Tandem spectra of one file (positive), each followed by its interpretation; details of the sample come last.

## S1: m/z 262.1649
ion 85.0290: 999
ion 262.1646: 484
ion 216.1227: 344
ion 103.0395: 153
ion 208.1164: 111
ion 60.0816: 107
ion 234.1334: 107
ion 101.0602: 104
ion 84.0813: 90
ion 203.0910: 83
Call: acylcarnitine; CAR 5:0;O; C12H23NO5; [M+H]+. Retention 0.4 min.
Annotated peaks: 60.0816 C3H10N+; 84.0813 C5H10N+; 85.0290 C4H5O2+; 101.0602 C5H9O2+; 103.0395 C4H7O3+; 203.0910 C9H15O5+ (loss of C3H9N); 216.1227 C10H18NO4+ (loss of C2H6O); 234.1334 C10H20NO5+ (loss of C2H4); 262.1646 precursor

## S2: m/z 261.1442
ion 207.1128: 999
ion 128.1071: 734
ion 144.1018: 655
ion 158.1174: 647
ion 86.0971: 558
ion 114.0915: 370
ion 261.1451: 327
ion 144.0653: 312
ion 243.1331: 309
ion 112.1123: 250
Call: Ion C11H21N2O5+, likely [M+H]+ of C11H20N2O5; structure open. Likely class: Carboxylic acids and derivatives. (p = 0.96). Retention 0.5 min.
Annotated peaks: 86.0971 C5H12N+; 112.1123 C7H14N+; 114.0915 C6H12NO+; 128.1071 C7H14NO+; 144.0653 C6H10NO3+; 144.1018 C7H14NO2+; 158.1174 C8H16NO2+; 207.1128 C11H15N2O2+ (loss of 3 H2O); 261.1451 precursor

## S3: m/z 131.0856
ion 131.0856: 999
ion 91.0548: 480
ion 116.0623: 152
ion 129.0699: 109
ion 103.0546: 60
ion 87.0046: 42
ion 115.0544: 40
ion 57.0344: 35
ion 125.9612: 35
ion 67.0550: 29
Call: The ion is C10H11+. (p = 0.94). Retention 0.5 min.
Annotated peaks: 67.0550 C5H7+ (loss of C5H4); 91.0548 C7H7+ (loss of C3H4); 103.0546 C8H7+ (loss of C2H4); 115.0544 C9H7+ (loss of CH4); 116.0623 C9H8+•; 131.0856 precursor

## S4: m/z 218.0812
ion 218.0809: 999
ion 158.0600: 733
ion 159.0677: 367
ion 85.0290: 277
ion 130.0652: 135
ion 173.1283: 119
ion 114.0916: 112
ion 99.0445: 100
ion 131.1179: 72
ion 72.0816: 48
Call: The ion is C12H12NO3+. (p = 0.99). Retention 0.5 min.
Annotated peaks: 85.0290 C4H5O2+; 99.0445 C5H7O2+; 130.0652 C9H8N+ (loss of C3H4O3); 158.0600 C10H8NO+ (loss of C2H4O2); 159.0677 C10H9NO+•; 218.0809 precursor

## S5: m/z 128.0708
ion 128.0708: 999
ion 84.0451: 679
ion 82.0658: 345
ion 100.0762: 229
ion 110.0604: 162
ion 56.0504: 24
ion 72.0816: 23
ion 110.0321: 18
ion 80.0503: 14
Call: The ion is C6H10NO2+. (p = 1.00). Retention 0.5 min.
Annotated peaks: 82.0658 C5H8N+ (loss of CH2O2); 84.0451 C4H6NO+ (loss of C2H4O); 100.0762 C5H10NO+ (loss of CO); 110.0604 C6H8NO+ (loss of H2O); 128.0708 precursor

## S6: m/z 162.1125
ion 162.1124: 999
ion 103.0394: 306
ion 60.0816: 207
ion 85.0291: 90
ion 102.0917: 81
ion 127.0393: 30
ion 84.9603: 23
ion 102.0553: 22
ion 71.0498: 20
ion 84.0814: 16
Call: The ion is C7H16NO3+. Likely class: Organonitrogen compounds. (p = 1.00). Retention 0.5 min.
Annotated peaks: 60.0816 C3H10N+; 71.0498 C4H7O+ (loss of C3H9NO2); 84.0814 C5H10N+ (loss of C2H6O3); 85.0291 C4H5O2+ (loss of C3H11NO); 102.0553 C4H8NO2+ (loss of C3H8O); 102.0917 C5H12NO+ (loss of C2H4O2); 103.0394 C4H7O3+ (loss of C3H9N); 162.1124 precursor

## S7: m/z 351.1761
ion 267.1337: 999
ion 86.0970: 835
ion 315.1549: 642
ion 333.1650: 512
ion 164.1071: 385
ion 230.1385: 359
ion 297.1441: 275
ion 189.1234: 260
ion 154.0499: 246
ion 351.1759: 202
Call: Ion C14H27N2O8+, likely [M+H]+ of C14H26N2O8; structure open. Likely class: Carboxylic acids and derivatives. (p = 0.98). Retention 0.5 min.
Structure candidates for C14H26N2O8 [M+H]+, most likely first: CC(C)CC(NCC(=O)C(O)C(O)C(O)CO)C(=O)NCC(=O)O (in silico): 10%; CC(C)CC(NC(C=O)C(O)C(O)C(O)CO)C(=O)NCC(=O)O (in silico): 3%; other: 87%
Annotated peaks: 86.0970 C5H12N+; 154.0499 C7H8NO3+; 164.1071 C10H14NO+; 189.1234 C8H17N2O3+; 230.1385 C11H20NO4+; 267.1337 C13H19N2O4+ (loss of CH8O4); 297.1441 C14H21N2O5+ (loss of 3 H2O); 315.1549 C14H23N2O6+ (loss of 2 H2O); 351.1759 precursor

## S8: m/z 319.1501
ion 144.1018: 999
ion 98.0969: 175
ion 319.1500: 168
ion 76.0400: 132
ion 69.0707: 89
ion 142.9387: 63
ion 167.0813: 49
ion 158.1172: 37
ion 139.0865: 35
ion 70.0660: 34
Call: Ion C13H23N2O7+, likely [M+H]+ of C13H22N2O7; structure open. Likely class: Carboxylic acids and derivatives. (p = 0.93). Retention 0.4 min.
Annotated peaks: 69.0707 C5H9+; 76.0400 C2H6NO2+; 98.0969 C6H12N+; 144.1018 C7H14NO2+; 167.0813 C8H11N2O2+; 319.1500 precursor

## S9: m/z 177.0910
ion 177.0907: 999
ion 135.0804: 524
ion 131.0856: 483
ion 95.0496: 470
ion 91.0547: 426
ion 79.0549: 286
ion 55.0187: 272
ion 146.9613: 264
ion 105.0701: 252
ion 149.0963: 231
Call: The ion is C11H13O2+. (p = 1.00). Retention 0.6 min.
Annotated peaks: 55.0187 C3H3O+; 79.0549 C6H7+ (loss of C5H6O2); 91.0547 C7H7+ (loss of C4H6O2); 95.0496 C6H7O+ (loss of C5H6O); 105.0701 C8H9+ (loss of C3H4O2); 131.0856 C10H11+ (loss of CH2O2); 135.0804 C9H11O+ (loss of C2H2O); 149.0963 C10H13O+ (loss of CO); 177.0907 precursor

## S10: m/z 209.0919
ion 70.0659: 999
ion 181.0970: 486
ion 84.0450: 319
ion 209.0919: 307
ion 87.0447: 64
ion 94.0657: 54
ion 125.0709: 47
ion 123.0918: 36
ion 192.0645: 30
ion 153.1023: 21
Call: The ion is C10H13N2O3+. Likely class: Carboxylic acids and derivatives. (p = 1.00). Retention 0.5 min.
Annotated peaks: 70.0659 C4H8N+; 84.0450 C4H6NO+; 87.0447 C4H7O2+; 94.0657 C6H8N+; 125.0709 C6H9N2O+ (loss of C4H4O2); 181.0970 C9H13N2O2+ (loss of CO); 209.0919 precursor

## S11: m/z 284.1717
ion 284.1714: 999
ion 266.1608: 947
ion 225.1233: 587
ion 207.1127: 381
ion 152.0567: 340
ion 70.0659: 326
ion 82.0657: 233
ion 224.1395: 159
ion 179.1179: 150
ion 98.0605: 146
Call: Ion C12H22N5O3+, likely [M+H]+ of C12H21N5O3; structure open. Likely class: Carboxylic acids and derivatives. (p = 0.85). Retention 0.4 min.
Annotated peaks: 70.0659 C4H8N+; 82.0657 C5H8N+; 98.0605 C5H8NO+; 152.0567 C5H6N5O+; 179.1179 C10H15N2O+; 207.1127 C11H15N2O2+ (loss of CH7N3O); 224.1395 C11H18N3O2+ (loss of CH4N2O); 225.1233 C11H17N2O3+ (loss of CH5N3); 266.1608 C12H20N5O2+ (loss of H2O); 284.1714 precursor

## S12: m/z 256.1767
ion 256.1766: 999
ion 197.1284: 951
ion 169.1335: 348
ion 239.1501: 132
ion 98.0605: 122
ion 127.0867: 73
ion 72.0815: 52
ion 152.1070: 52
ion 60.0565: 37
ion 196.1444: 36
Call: Ion C11H22N5O2+, likely [M+H]+ of C11H21N5O2; structure open. Likely class: Carboxylic acids and derivatives. (p = 0.98). Retention 0.5 min.
Structure candidates for C11H21N5O2 [M+H]+, most likely first: CC(C)C1NC(=O)C(CCCNC(=N)N)NC1=O (in silico): 20%; other: 80%
Annotated peaks: 72.0815 C4H10N+; 98.0605 C5H8NO+; 127.0867 C6H11N2O+; 152.1070 C9H14NO+; 169.1335 C9H17N2O+ (loss of C2H5N3O); 197.1284 C10H17N2O2+ (loss of CH5N3); 239.1501 C11H19N4O2+ (loss of NH3); 256.1766 precursor

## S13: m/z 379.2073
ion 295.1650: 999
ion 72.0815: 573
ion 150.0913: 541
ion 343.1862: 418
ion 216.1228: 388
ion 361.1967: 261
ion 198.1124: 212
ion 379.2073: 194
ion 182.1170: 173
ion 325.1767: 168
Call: Ion C16H31N2O8+, likely [M+H]+ of C16H30N2O8; structure open. Likely class: Carboxylic acids and derivatives. (p = 0.96). Retention 0.5 min.
Structure candidates for C16H30N2O8 [M+H]+, most likely first: CC(C)C(NC(=O)C(NCC(=O)C(O)C(O)C(O)CO)C(C)C)C(=O)O (in silico): 15%; CC(C)C(NC(=O)C(NCC1(O)OCC(O)C(O)C1O)C(C)C)C(=O)O (in silico): 4%; other: 81%
Annotated peaks: 72.0815 C4H10N+; 150.0913 C9H12NO+; 182.1170 C10H16NO2+; 198.1124 C10H16NO3+; 216.1228 C10H18NO4+; 295.1650 C15H23N2O4+ (loss of CH8O4); 325.1767 C16H25N2O5+ (loss of 3 H2O); 343.1862 C16H27N2O6+ (loss of 2 H2O); 361.1967 C16H29N2O7+ (loss of H2O); 379.2073 precursor

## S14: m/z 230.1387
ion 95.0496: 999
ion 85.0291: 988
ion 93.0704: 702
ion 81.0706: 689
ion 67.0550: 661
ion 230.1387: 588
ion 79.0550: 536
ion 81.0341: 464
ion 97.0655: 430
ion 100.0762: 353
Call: Level 3: CAR 4:1 | C11H19NO4 | [M+H]+. The chain is known only by its carbons and double bonds. Retention 0.5 min.
Annotated peaks: 67.0550 C5H7+; 79.0550 C6H7+; 81.0341 C5H5O+; 81.0706 C6H9+; 85.0291 C4H5O2+; 93.0704 C7H9+; 95.0496 C6H7O+; 97.0655 C6H9O+; 100.0762 C5H10NO+; 230.1387 precursor

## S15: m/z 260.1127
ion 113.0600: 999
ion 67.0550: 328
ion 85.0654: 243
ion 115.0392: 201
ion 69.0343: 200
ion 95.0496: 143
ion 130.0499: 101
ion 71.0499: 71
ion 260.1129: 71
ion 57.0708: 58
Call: Ion C11H18NO6+, likely [M+H]+ of C11H17NO6; structure open. (p = 0.75). Retention 0.6 min.
Annotated peaks: 57.0708 C4H9+; 67.0550 C5H7+; 69.0343 C4H5O+; 71.0499 C4H7O+; 85.0654 C5H9O+; 95.0496 C6H7O+; 113.0600 C6H9O2+; 115.0392 C5H7O3+; 130.0499 C5H8NO3+; 260.1129 precursor

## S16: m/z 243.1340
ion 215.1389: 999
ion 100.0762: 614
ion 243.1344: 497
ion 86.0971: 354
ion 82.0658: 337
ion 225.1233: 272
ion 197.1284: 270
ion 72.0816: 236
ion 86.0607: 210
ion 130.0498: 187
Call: Ion C11H19N2O4+, likely [M+H]+ of C11H18N2O4; structure open. (p = 0.83). Retention 0.6 min.
Annotated peaks: 72.0816 C4H10N+; 82.0658 C5H8N+; 86.0607 C4H8NO+; 86.0971 C5H12N+; 100.0762 C5H10NO+; 130.0498 C5H8NO3+; 197.1284 C10H17N2O2+ (loss of CH2O2); 215.1389 C10H19N2O3+ (loss of CO); 225.1233 C11H17N2O3+ (loss of H2O); 243.1344 precursor

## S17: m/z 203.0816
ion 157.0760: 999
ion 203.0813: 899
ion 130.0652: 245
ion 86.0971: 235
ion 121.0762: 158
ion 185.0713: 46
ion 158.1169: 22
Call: The ion is C11H11N2O2+. (p = 1.00). Retention 0.4 min.
Annotated peaks: 121.0762 C7H9N2+ (loss of C4H2O2); 130.0652 C9H8N+ (loss of C2H3NO2); 157.0760 C10H9N2+ (loss of CH2O2); 185.0713 C11H9N2O+ (loss of H2O); 203.0813 precursor

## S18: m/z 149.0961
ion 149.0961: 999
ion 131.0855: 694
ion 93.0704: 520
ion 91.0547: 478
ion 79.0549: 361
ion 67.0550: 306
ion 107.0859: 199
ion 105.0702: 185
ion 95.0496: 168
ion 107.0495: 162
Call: The ion is C10H13O+. (p = 1.00). Retention 0.5 min.
Annotated peaks: 67.0550 C5H7+ (loss of C5H6O); 79.0549 C6H7+ (loss of C4H6O); 91.0547 C7H7+ (loss of C3H6O); 93.0704 C7H9+ (loss of C3H4O); 95.0496 C6H7O+ (loss of C4H6); 105.0702 C8H9+ (loss of C2H4O); 107.0495 C7H7O+ (loss of C3H6); 107.0859 C8H11+ (loss of C2H2O); 131.0855 C10H11+ (loss of H2O); 149.0961 precursor

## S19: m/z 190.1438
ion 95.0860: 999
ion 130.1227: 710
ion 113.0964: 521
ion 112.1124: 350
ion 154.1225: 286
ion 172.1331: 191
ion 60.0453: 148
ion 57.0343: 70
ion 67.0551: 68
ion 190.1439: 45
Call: The ion is C9H20NO3+. (p = 1.00). Retention 0.6 min.
Annotated peaks: 57.0343 C3H5O+; 60.0453 C2H6NO+; 67.0551 C5H7+; 95.0860 C7H11+ (loss of C2H9NO3); 112.1124 C7H14N+ (loss of C2H6O3); 113.0964 C7H13O+ (loss of C2H7NO2); 130.1227 C7H16NO+ (loss of C2H4O2); 154.1225 C9H16NO+ (loss of 2 H2O); 172.1331 C9H18NO2+ (loss of H2O); 190.1439 precursor

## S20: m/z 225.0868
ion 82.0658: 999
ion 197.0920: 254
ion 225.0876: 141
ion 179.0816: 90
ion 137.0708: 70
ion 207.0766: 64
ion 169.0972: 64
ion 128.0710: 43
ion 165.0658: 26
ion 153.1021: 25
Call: The ion is C10H13N2O4+. Likely class: Carboxylic acids and derivatives. (p = 0.99). Retention 0.4 min.
Annotated peaks: 82.0658 C5H8N+; 128.0710 C6H10NO2+ (loss of C4H3NO2); 137.0708 C7H9N2O+ (loss of C3H4O3); 169.0972 C8H13N2O2+ (loss of C2O2); 179.0816 C9H11N2O2+ (loss of CH2O2); 197.0920 C9H13N2O3+ (loss of CO); 207.0766 C10H11N2O3+ (loss of H2O); 225.0876 precursor

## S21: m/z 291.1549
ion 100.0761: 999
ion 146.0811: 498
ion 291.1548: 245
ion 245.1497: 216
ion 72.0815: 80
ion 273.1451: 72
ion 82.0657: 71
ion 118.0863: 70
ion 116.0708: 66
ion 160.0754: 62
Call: Ion C12H23N2O6+, likely [M+H]+ of C12H22N2O6; structure open. Likely class: Carboxylic acids and derivatives. (p = 0.99). Retention 0.5 min.
Annotated peaks: 72.0815 C4H10N+; 82.0657 C5H8N+; 100.0761 C5H10NO+; 116.0708 C5H10NO2+; 118.0863 C5H12NO2+; 146.0811 C6H12NO3+; 160.0754 C10H10NO+; 245.1497 C11H21N2O4+ (loss of CH2O2); 273.1451 C12H21N2O5+ (loss of H2O); 291.1548 precursor

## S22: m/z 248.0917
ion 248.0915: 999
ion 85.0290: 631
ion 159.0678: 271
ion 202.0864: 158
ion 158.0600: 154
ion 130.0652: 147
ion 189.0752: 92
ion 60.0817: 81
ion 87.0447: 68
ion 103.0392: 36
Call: Ion C13H14NO4+, likely [M+H]+ of C13H13NO4; structure open. (p = 0.98). Retention 0.4 min.
Annotated peaks: 85.0290 C4H5O2+; 87.0447 C4H7O2+; 103.0392 C4H7O3+; 130.0652 C9H8N+; 158.0600 C10H8NO+ (loss of C3H6O3); 159.0678 C10H9NO+•; 202.0864 C12H12NO2+ (loss of CH2O2); 248.0915 precursor

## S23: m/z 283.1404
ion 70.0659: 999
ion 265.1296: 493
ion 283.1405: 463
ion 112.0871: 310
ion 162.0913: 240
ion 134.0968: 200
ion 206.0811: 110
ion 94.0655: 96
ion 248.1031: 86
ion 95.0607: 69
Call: Ion C12H19N4O4+, likely [M+H]+ of C12H18N4O4; structure open. Likely class: Carboxylic acids and derivatives. (p = 0.93). Retention 0.4 min.
Structure candidates for C12H18N4O4 [M+H]+, most likely first: N=C(N)NCCCC(C(=O)O)n1c(C=O)ccc1CO (in silico): 13%; NC(N)=NCCCC(N=Cc1ccc(CO)o1)C(=O)O: 9%; other: 78%
Annotated peaks: 70.0659 C4H8N+; 94.0655 C6H8N+; 95.0607 C5H7N2+; 112.0871 C5H10N3+; 134.0968 C9H12N+; 162.0913 C10H12NO+; 206.0811 C11H12NO3+ (loss of CH7N3O); 248.1031 C12H14N3O3+ (loss of H2O + NH3); 265.1296 C12H17N4O3+ (loss of H2O); 283.1405 precursor

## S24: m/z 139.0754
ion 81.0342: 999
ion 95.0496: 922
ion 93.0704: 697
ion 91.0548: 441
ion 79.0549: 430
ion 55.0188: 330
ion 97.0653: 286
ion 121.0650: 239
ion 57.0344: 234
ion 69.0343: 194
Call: The ion is C8H11O2+. (p = 1.00). Retention 0.5 min.
Annotated peaks: 55.0188 C3H3O+ (loss of C5H8O); 57.0344 C3H5O+ (loss of C5H6O); 69.0343 C4H5O+ (loss of C4H6O); 79.0549 C6H7+ (loss of C2H4O2); 81.0342 C5H5O+ (loss of C3H6O); 91.0548 C7H7+ (loss of CH4O2); 93.0704 C7H9+ (loss of CH2O2); 95.0496 C6H7O+ (loss of C2H4O); 97.0653 C6H9O+ (loss of C2H2O); 121.0650 C8H9O+ (loss of H2O)

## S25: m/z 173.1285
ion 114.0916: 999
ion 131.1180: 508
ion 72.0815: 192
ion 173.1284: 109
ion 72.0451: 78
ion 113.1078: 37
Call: [M+H]+ of N-(4-acetamidobutyl)acetamide (C8H16N2O2); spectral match. C(CCCNC(C)=O)NC(C)=O. Class: Organic acids and derivatives / Carboxylic acids and derivatives. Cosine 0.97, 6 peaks. Retention 0.5 min.
Annotated peaks: 72.0451 C3H6NO+; 72.0815 C4H10N+; 113.1078 C6H13N2+ (loss of C2H4O2); 114.0916 C6H12NO+ (loss of C2H5NO); 131.1180 C6H15N2O+ (loss of C2H2O); 173.1284 precursor

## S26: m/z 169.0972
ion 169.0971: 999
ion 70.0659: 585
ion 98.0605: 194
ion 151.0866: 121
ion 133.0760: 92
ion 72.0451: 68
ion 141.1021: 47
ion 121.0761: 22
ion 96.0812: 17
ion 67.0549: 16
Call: The ion is C8H13N2O2+. Likely class: Carboxylic acids and derivatives. (p = 1.00). Retention 0.5 min.
Annotated peaks: 70.0659 C4H8N+ (loss of C4H5NO2); 72.0451 C3H6NO+ (loss of C5H7NO); 98.0605 C5H8NO+ (loss of C3H5NO); 133.0760 C8H9N2+ (loss of 2 H2O); 141.1021 C7H13N2O+ (loss of CO); 151.0866 C8H11N2O+ (loss of H2O); 169.0971 precursor

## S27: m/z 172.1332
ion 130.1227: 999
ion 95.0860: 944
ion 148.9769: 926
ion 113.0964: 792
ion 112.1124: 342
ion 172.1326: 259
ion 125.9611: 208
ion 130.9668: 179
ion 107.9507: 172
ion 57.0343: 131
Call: The ion is C9H18NO2+. (p = 1.00). Retention 0.6 min.
Annotated peaks: 57.0343 C3H5O+; 95.0860 C7H11+ (loss of C2H7NO2); 112.1124 C7H14N+ (loss of C2H4O2); 113.0964 C7H13O+ (loss of C2H5NO); 130.1227 C7H16NO+ (loss of C2H2O); 172.1326 precursor

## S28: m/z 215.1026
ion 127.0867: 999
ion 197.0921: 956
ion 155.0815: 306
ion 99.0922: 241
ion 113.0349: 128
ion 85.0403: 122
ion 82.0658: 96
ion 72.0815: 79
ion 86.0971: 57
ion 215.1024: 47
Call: Ion C9H15N2O4+, likely [M+H]+ of C9H14N2O4; structure open. Likely class: Carboxylic acids and derivatives. (p = 1.00). Retention 0.6 min.
Structure candidates for C9H14N2O4 [M+H]+, most likely first: Cairomycin A, CC(C)C1NC(=O)C(CC(=O)O)NC1=O: 10%; other: 90%
Annotated peaks: 72.0815 C4H10N+; 82.0658 C5H8N+; 85.0403 C3H5N2O+; 86.0971 C5H12N+; 99.0922 C5H11N2+; 113.0349 C4H5N2O2+; 127.0867 C6H11N2O+ (loss of C3H4O3); 155.0815 C7H11N2O2+ (loss of C2H4O2); 197.0921 C9H13N2O3+ (loss of H2O); 215.1024 precursor

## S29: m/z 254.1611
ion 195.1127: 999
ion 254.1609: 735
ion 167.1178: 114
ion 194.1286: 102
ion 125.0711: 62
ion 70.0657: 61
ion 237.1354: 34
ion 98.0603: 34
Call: The ion is C11H20N5O2+. Likely class: Carboxylic acids and derivatives. (p = 1.00). Retention 0.4 min.
Annotated peaks: 70.0657 C4H8N+; 125.0711 C6H9N2O+; 167.1178 C9H15N2O+ (loss of C2H5N3O); 194.1286 C10H16N3O+ (loss of CH4N2O); 195.1127 C10H15N2O2+ (loss of CH5N3); 254.1609 precursor

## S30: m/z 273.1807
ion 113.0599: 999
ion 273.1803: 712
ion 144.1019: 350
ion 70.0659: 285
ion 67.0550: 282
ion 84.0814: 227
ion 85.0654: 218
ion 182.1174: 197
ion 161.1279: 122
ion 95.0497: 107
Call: Ion C13H25N2O4+, likely [M+H]+ of C13H24N2O4; structure open. Likely class: Carboxylic acids and derivatives. (p = 0.80). Retention 0.6 min.
Structure candidates for C13H24N2O4 [M+H]+, most likely first: CC(=CC(=O)NCCCC(C(=O)O)N(C)C)CCO (in silico): 19%; other: 81%
Annotated peaks: 67.0550 C5H7+; 70.0659 C4H8N+; 84.0814 C5H10N+; 85.0654 C5H9O+; 95.0497 C6H7O+; 113.0599 C6H9O2+; 144.1019 C7H14NO2+; 161.1279 C7H17N2O2+; 182.1174 C10H16NO2+ (loss of C3H9NO2); 273.1803 precursor

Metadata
Organism: Solanum tuberosum
Acquired on: Orbitrap
Study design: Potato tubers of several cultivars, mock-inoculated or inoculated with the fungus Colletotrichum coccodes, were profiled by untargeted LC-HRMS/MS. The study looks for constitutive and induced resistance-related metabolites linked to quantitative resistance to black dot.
Material: tuber skin (periderm)
Extract: methanol with 1% acetic acid
Keywords: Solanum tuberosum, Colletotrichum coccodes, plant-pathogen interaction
